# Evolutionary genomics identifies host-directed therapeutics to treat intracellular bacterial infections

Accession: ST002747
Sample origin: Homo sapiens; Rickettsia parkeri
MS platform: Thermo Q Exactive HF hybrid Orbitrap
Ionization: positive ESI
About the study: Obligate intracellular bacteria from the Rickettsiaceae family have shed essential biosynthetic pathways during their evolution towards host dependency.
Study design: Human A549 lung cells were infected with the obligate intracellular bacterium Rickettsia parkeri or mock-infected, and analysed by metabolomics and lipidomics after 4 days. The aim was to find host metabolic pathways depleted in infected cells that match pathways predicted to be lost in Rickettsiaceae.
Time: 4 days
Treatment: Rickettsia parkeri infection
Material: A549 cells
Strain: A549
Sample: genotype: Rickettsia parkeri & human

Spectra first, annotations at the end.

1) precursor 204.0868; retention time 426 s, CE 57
**BIG PEAKS (20-100%)** 85.0284 [C4H5O2+]
**MID-SIZE PEAKS (5-20%)** 60.0810 [C3H10N+]; 145.0495 [C6H9O4+]
**SMALL PEAKS (0-5%)** 57.0337; 58.0651; 84.0808; 144.1019
2) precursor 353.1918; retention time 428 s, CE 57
**BIG PEAKS (20-100%)** 86.0963 [C5H12N+]; 96.0443 [C5H6NO+]; 186.0764 [C8H12NO4+]; 204.0862 [C8H14NO5+]
**MID-SIZE PEAKS (5-20%)** 54.0198; 126.0551 [C6H8NO2+]
3) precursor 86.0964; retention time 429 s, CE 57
**BIG PEAKS (20-100%)** 56.0497 [C3H6N+]; 57.0575; 69.0700 [C5H9+]; 86.0964 [precursor]
**MID-SIZE PEAKS (5-20%)** 58.0653 [C3H8N+]
**SMALL PEAKS (0-5%)** 67.0542; 70.0652
4) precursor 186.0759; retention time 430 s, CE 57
**BIG PEAKS (20-100%)** 60.0444 [C2H6NO+]; 67.0543 [C5H7+]; 81.0333 [C5H5O+]; 84.0441 [C4H6NO+]; 96.0444 [C5H6NO+]; 97.0284 [C5H5O2+]; 98.0601 [C5H8NO+]; 126.0550 [C6H8NO2+]; 126.0915; 138.0550 [C7H8NO2+]; 144.0657 [C6H10NO3+]; 168.1016; 186.0757 [precursor]
**MID-SIZE PEAKS (5-20%)** 53.0387 [C4H5+]; 55.0542 [C4H7+]; 56.0496 [C3H6N+]; 65.0384 [C5H5+]; 68.0495 [C4H6N+]; 69.0334 [C4H5O+]; 70.0648 [C4H8N+]; 80.0492 [C5H6N+]; 95.0488 [C6H7O+]; 108.0447 [C6H6NO+]; 109.0284 [C6H5O2+]; 127.0384 [C6H7O3+]; 168.0661 [C8H10NO3+]
5) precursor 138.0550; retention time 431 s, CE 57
**BIG PEAKS (20-100%)** 69.0336 [C4H5O+]; 96.0443 [C5H6NO+]; 138.0548 [precursor]
**MID-SIZE PEAKS (5-20%)** 55.0548 [C4H7+]; 62.0175; 96.0216; 106.8561; 109.0522 [C6H7NO+•]; 110.0594 [C6H8NO+]
6) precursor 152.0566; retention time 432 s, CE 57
**BIG PEAKS (20-100%)** 152.0568 [precursor]
**MID-SIZE PEAKS (5-20%)** 110.0350 [C4H4N3O+]; 128.0452; 135.0303 [C5H3N4O+]
**SMALL PEAKS (0-5%)** 55.0293 [C2H3N2+]; 58.0652; 66.9289; 68.0131 [C3H2NO+]; 80.0241 [C3H2N3+]; 82.0398 [C3H4N3+]; 93.0086 [C4HN2O+]; 107.0352 [C4H3N4+]; 109.0511 [C4H5N4+]; 134.0460 [C5H4N5+]
7) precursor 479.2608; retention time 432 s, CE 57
**BIG PEAKS (20-100%)** 70.0652 [C4H8N+]; 91.0543 [C7H7+]; 136.0757 [C8H10NO+]; 479.2613 [precursor]
**MID-SIZE PEAKS (5-20%)** 71.0604 [C3H7N2+]; 116.0705 [C5H10NO2+]; 172.1083 [C7H14N3O2+]; 203.1501 [C8H19N4O2+]
**SMALL PEAKS (0-5%)** 72.0805 [C4H10N+]; 107.0490 [C7H7O+]; 115.0864 [C5H11N2O+]; 119.0490 [C8H7O+]; 158.1287 [C7H16N3O+]; 335.1715; 374.2938; 409.2090 [C19H29N4O6+]; 448.2210
8) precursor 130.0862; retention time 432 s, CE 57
**BIG PEAKS (20-100%)** 84.0808 [C5H10N+]; 130.0861 [precursor]
**MID-SIZE PEAKS (5-20%)** 57.0700 [C4H9+]; 62.9796; 65.0037; 74.0963 [C4H12N+]; 84.0443 [C4H6NO+]

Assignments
1 (204.0868): The ion is C8H14NO5+. Confidence 0.92.
2 (353.1918): Level 4: C14H29N2O8+.
3 (86.0964): The ion is C5H12N+. Confidence 1.00.
4 (186.0759): The ion is C8H12NO4+. May be an in-source fragment. Confidence 1.00.
5 (138.0550): The ion is C7H8NO2+. Confidence 1.00.
6 (152.0566): The ion is C5H6N5O+. Likely class: Imidazopyrimidines.
7 (479.2608): Ion C22H35N6O6+, likely [M+H]+ of C22H34N6O6; structure open.
8 (130.0862): Ion C6H12NO2+, likely [M+H]+ of C6H11NO2; structure open. Likely class: Carboxylic acids and derivatives. Confidence 1.00.
Candidates for C6H11NO2 [M+H]+, with the chance of each: 0.10 Pipecolic acid, O=C(O)C1CCCCN1; 0.90 something else
